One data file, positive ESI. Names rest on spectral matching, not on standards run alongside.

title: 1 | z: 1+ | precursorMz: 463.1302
167.0553 = 6%
207.0314 = 10%
211.0251 = 5%
223.0630 = 61%
224.0629 = 8%
225.0423 = 85%
226.0421 = 11%
227.0202 = 16%
229.0137 = 5% = C7H8F3O3S+
281.0528 = 10%
283.0306 = 10%
285.0095 = 14%
286.0092 = 5%
299.0616 = 100%
300.0594 = 25%
301.0639 = 8%
355.0688 = 6%
418.1911 = 5%
Assignment: Ion formula C23H22F3N2O3S+; adduct and structure open. (p = 0.92). It comes off at 9.2 min.

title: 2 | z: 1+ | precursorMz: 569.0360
108.0431 = 15% = C6H6NO+
156.0105 = 100%
157.0160 = 11%
183.1115 = 4%
187.1071 = 5% = C8H15N2O3+
201.1195 = 4%
284.1226 = 6%
285.0201 = 42%
286.0249 = 8%
287.0170 = 10%
369.2072 = 4%
Assignment: Ion formula C20H19Cl2N8O4S2+; adduct and structure open. Class: Benzene and substituted derivatives. (p = 0.99). It comes off at 5.5 min.
Structure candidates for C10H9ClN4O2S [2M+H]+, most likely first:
Sulfachloropyridazine, Nc1ccc(S(=O)(=O)Nc2ccc(Cl)nn2)cc1: 0.30
Sulfaclozine, Nc1ccc(S(=O)(=O)Nc2cncc(Cl)n2)cc1: 0.15
none of these: 0.55

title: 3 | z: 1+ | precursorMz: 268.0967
114.0916 = 3%
152.1026 = 3%
163.0381 = 3% = C9H7O3+
168.1014 = 3%
184.1111 = 58% = C13H14N+ (C3O3 lost)
185.1132 = 12%
194.0460 = 3%
194.0958 = 4% = C14H12N+ (C2H2O3 lost)
196.1108 = 8% = C14H14N+ (C2O3 lost)
212.1061 = 72% = C14H14NO+ (C2O2 lost)
213.1106 = 18%
240.0991 = 7%
268.0952 = 100% = C16H14NO3+ precursor
Assignment: Ion formula C16H14NO3+; adduct and structure open. Class: Coumarins and derivatives. (p = 0.99). It comes off at 7.4 min.
Structure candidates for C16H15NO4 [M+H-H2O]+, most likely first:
Coumarin 343, O=C(O)c1cc2cc3c4c(c2oc1=O)CCCN4CCC3: 0.30
none of these: 0.70

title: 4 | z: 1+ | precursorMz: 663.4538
180.0361 = 4%
228.1376 = 3%
287.2740 = 4%
383.1404 = 12% = C22H24O4P+
384.1462 = 4%
439.2023 = 22% = C26H32O4P+
440.2150 = 7%
495.2657 = 100% = C30H40O4P+
496.2687 = 18%
497.2777 = 6% = C30H42O4P+
551.3259 = 38% = C34H48O4P+
552.3326 = 18% = C34H49O4P+•
553.3271 = 4%
599.2341 = 4%
607.3896 = 26% = C38H56O4P+ (C4H8 lost)
608.3907 = 9%
661.4551 = 3%
663.4523 = 8% = C42H64O4P+ precursor
Assignment: Putatively Tris(2,4-di-tert-butylphenyl)phosphate (C42H63O4P, [M+H]+): CC(C)(C)c1ccc(OP(=O)(Oc2ccc(C(C)(C)C)cc2C(C)(C)C)Oc2ccc(C(C)(C)C)cc2C(C)(C)C)c(C(C)(C)C)c1 Stereochemistry is not determined. (Organic phosphoric acids and derivatives). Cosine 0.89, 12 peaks. It comes off at 9.8 min.

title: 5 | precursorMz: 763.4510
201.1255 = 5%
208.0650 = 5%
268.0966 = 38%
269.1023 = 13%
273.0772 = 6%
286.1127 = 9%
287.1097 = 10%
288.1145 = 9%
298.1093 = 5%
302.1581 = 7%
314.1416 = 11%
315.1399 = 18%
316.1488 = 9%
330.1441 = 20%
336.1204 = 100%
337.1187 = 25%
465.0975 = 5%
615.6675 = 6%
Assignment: Unassigned. It comes off at 7.7 min.

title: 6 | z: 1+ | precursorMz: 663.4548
101.0581 = 4%
240.1388 = 4%
307.1130 = 5%
320.0447 = 4%
334.0862 = 4%
363.1732 = 4%
383.1388 = 16% = C22H24O4P+
408.4231 = 4%
439.2032 = 44% = C26H32O4P+
440.2056 = 9%
495.2651 = 100% = C30H40O4P+
496.2696 = 45%
497.2723 = 6%
551.3321 = 34%
552.3295 = 27%
607.3930 = 25%
608.3926 = 6%
663.4495 = 13% = C42H64O4P+ precursor
Assignment: Neutral formula C42H63O4P ([M+H]+); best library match Tris(2,4-di-tert-butylphenyl)phosphate, SMILES CC(C)(C)c1ccc(OP(=O)(Oc2ccc(C(C)(C)C)cc2C(C)(C)C)Oc2ccc(C(C)(C)C)cc2C(C)(C)C)c(C(C)(C)C)c1. A positional isomer or stereoisomer could give the same spectrum. (Organic acids and derivatives > Organic phosphoric acids and derivatives). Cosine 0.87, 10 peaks. It comes off at 9.8 min.

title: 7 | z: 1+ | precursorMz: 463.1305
167.0551 = 9%
207.0314 = 8%
223.0627 = 43%
224.0602 = 6%
225.0423 = 100%
226.0481 = 14%
227.0322 = 14%
229.0247 = 4%
268.9779 = 5%
281.0465 = 15%
283.0289 = 8%
285.0117 = 12%
286.0119 = 6%
299.0610 = 88% = C16H9F2N2O2+
300.0602 = 34%
301.0618 = 12%
355.0709 = 7%
420.1829 = 5%
Assignment: Ion formula C23H22F3N2O3S+; adduct and structure open. (p = 0.92). It comes off at 9.1 min.

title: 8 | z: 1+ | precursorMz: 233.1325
105.0679 = 19%
115.0533 = 15% = C9H7+
117.0695 = 14% = C9H9+
129.0701 = 11% = C10H9+
155.0852 = 17% = C12H11+ (C6H6 lost)
178.0786 = 31%
179.0847 = 11%
190.0774 = 13% = C15H10+•
191.0840 = 83% = C15H11+ (C3H6 lost)
192.0907 = 19%
203.0858 = 73%
204.0909 = 44%
205.0988 = 47%
206.1072 = 19% = C16H14+•
217.0997 = 36% = C17H13+ (CH4 lost)
218.1080 = 100% = C17H14+•
219.1138 = 20%
233.1312 = 65% = C18H17+ precursor
Assignment: Ion formula C18H17+; adduct and structure open. Class: Dibenzocycloheptenes. (p = 1.00). It comes off at 5.6 min.

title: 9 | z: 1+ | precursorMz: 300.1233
184.1122 = 4%
212.1063 = 11% = C14H14NO+ (C3H4O3 lost)
268.0961 = 100% = C16H14NO3+ (CH4O lost)
269.0992 = 17%
286.1063 = 36% = C16H16NO4+ (CH2 lost)
287.1084 = 5%
Assignment: C17H18NO4+; most likely C17H17NO4 as [M+H]+. No structure assigned. Class: Coumarins and derivatives. (p = 1.00). It comes off at 7.3 min.
Structure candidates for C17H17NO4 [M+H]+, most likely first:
COC(=O)c1cc2cc3c4c(c2oc1=O)CCCN4CCC3 (in silico): 0.20
none of these: 0.80

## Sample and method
MS platform: maXis
Extract: methanol (100%)
Run type: standard
Dataset: C.acnes and S.aureus BHI coculture
